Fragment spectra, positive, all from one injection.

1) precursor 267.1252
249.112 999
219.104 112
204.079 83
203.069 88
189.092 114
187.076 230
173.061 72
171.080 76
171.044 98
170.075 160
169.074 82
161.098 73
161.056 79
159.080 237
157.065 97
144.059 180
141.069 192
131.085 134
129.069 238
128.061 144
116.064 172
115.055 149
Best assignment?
C14H19O5+; most likely C14H18O5 as [M+H]+. No structure assigned. Observed at 125 s.
Annotated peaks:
- 115.055 C9H7+
- 129.069 C10H9+
- 131.085 C10H11+
- 141.069 C11H9+
- 157.065 C11H9O+
- 159.080 C11H11O+
- 171.044 C11H7O2+
- 173.061 C11H9O2+
- 187.076 C12H11O2+
- 189.092 C12H13O2+
- 203.069 C12H11O3+
- 219.104 C13H15O3+
- 249.112 C14H17O4+

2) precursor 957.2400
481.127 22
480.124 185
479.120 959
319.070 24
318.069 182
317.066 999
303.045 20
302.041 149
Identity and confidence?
Composition C44H45O24+; not identified further. Likely class: Flavonoids. Observed at 144 s.
Annotated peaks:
- 317.066 C16H13O7+

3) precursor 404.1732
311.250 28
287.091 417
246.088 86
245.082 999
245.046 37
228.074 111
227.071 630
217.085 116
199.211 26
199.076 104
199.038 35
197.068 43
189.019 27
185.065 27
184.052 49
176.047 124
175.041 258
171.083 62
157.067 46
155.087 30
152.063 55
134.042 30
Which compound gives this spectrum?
[M+NH4]+ of C21H22O7: CC=C(C)C(=O)OC1C(OC(C)=O)c2c(ccc3ccc(=O)oc23)OC1(C)C, or an isomer much like it. Likely class: Coumarins and derivatives. Observed at 222 s.
Candidates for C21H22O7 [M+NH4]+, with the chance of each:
- 0.30 CC=C(C)C(=O)OC1c2c(ccc3ccc(=O)oc23)OC(C)(C)C1OC(C)=O
- 0.04 Samidin, CC(=O)OC1c2c(ccc3ccc(=O)oc23)OC(C)(C)C1OC(=O)C=C(C)C
- 0.04 Isosamidin, CC(=O)OC1C(OC(=O)C=C(C)C)c2c(ccc3ccc(=O)oc23)OC1(C)C
- 0.04 CC=C(C)C(=O)OC1C(OC(C)=O)c2c(ccc3ccc(=O)oc23)OC1(C)C
- 0.58 none of these
Annotated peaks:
- 175.041 C10H7O3+
- 199.076 C13H11O2+
- 217.085 C13H13O3+
- 227.071 C14H11O3+
- 245.082 C14H13O4+
- 287.091 C16H15O5+

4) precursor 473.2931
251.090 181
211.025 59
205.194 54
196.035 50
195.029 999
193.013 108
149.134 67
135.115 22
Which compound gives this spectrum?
Composition C28H41O6+; not identified further. Likely class: Prenol lipids. Observed at 261 s.
Annotated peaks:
- 149.134 C11H17+
- 193.013 C9H5O5+
- 195.029 C9H7O5+
- 205.194 C15H25+
- 211.025 C9H7O6+
- 251.090 C13H15O5+

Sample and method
Acquired on: Maxis II HD Bruker q-TOF
Study design: A spectral library of natural product standards from the NIH NGC collection, analysed by untargeted LC-MS/MS in positive ionization mode. Each run is a pooled well of pure compounds from a 96-well plate, so there are no experimental groups to compare.
Run type: standard
Title: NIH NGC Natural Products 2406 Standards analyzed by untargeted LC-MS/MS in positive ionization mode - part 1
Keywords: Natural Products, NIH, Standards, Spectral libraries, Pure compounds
